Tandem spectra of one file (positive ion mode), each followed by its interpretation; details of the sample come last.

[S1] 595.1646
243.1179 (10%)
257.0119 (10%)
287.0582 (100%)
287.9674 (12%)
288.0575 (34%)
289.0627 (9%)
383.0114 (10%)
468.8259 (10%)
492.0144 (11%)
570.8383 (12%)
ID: Assigned ions: 287.0582 C15H11O6+, 257.0119 C6H9O11+. Ion formula C27H31O15+; adduct and structure open. Likely class: Flavonoids. Estimated probability 1.00. It comes off at 3.5 min.

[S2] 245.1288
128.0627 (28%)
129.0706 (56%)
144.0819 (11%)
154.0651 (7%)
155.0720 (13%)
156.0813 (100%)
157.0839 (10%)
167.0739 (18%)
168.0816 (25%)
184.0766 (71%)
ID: Level 2: C14H16N2O2 | [M+H]+ | COC(=O)C1(C)NCCc2c1[nH]c1ccccc21. Compound class: Alkaloids and derivatives / Harmala alkaloids. It comes off at 3.5 min.

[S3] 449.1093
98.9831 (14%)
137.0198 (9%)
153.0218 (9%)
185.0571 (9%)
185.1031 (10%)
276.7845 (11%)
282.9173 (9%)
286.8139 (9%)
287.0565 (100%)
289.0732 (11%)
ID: Assigned ions: 289.0732 C15H13O6+, 287.0565 C15H11O6+. Ion formula C21H21O11+; adduct and structure open. Likely class: Flavonoids. Estimated probability 0.92. It comes off at 3.6 min.

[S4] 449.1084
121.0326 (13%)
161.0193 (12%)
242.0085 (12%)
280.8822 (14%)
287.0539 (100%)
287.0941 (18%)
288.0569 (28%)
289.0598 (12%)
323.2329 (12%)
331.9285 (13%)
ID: Fragment formulas: 287.0941 C16H15O5+, 287.0539 C15H11O6+. Ion formula C21H21O11+; adduct and structure open. Likely class: Flavonoids. Estimated probability 1.00. It comes off at 3.7 min.

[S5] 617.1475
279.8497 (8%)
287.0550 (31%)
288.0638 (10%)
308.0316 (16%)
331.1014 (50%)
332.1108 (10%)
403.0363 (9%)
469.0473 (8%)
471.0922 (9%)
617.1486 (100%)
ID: Ion formula C27H30NaO15+; adduct and structure open. Likely class: Flavonoids. Estimated probability 0.95. It comes off at 3.7 min.
Candidates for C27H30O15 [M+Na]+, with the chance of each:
  kaempferol-3-O-rutinoside, CC1OC(OCC2OC(Oc3c(-c4ccc(O)cc4)oc4cc(O)cc(O)c4c3=O)C(O)C(O)C2O)C(O)C(O)C1O 25%
  CC1OC(OC2C(Oc3c(-c4ccc(O)c(O)c4)oc4cccc(O)c4c3=O)OC(CO)C(O)C2O)C(O)C(O)C1O 8%
  CC1OC(OCC2OC(Oc3c(-c4ccc(O)c(O)c4)oc4cccc(O)c4c3=O)C(O)C(O)C2O)C(O)C(O)C1O 5%
  Kaempferol-7-O-neohesperidoside, CC1OC(OC2C(Oc3c(-c4ccc(O)cc4)oc4cc(O)cc(O)c4c3=O)OC(CO)C(O)C2O)C(O)C(O)C1O 5%
  not listed 57%

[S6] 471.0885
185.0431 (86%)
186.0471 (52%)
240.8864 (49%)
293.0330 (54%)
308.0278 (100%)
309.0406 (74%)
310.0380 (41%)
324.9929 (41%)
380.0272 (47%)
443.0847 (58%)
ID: Ion formula C21H20NaO11+; adduct and structure open. Likely class: Flavonoids. Estimated probability 0.94. It comes off at 3.7 min.
Candidates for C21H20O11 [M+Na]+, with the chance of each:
  Kaempferol-3-O-glucoside, O=c1c(OC2OC(CO)C(O)C(O)C2O)c(-c2ccc(O)cc2)oc2cc(O)cc(O)c12 19%
  kaempferol 3-O-glucofuranoside, O=c1c(OC2OC(C(O)CO)C(O)C2O)c(-c2ccc(O)cc2)oc2cc(O)cc(O)c12 6%
  Cyanidin 3-Galactoside, [O-]c1cc(-c2[o+]c3cc(O)cc(O)c3cc2OC2OC(CO)C(O)C(O)C2O)ccc1O 5%
  not listed 70%

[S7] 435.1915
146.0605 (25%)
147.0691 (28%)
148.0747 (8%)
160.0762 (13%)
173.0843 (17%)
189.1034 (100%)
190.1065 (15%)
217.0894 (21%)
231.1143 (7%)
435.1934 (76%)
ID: Ion formula C25H27N2O5+; adduct and structure open. Likely class: Lupin alkaloids. Estimated probability 0.99. It comes off at 4.3 min.

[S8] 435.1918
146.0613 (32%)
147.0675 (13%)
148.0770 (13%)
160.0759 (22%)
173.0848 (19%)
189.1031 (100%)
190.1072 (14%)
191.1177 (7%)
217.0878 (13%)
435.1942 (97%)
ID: Ion formula C25H27N2O5+; adduct and structure open. Likely class: Lupin alkaloids. Estimated probability 0.99. It comes off at 4.3 min.

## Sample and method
Mass spectrometer: maXis
Material: natural product library compound MLS002695239
Run type: standard
Method: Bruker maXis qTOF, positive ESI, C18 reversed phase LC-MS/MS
Study: NIH Natural Products Library
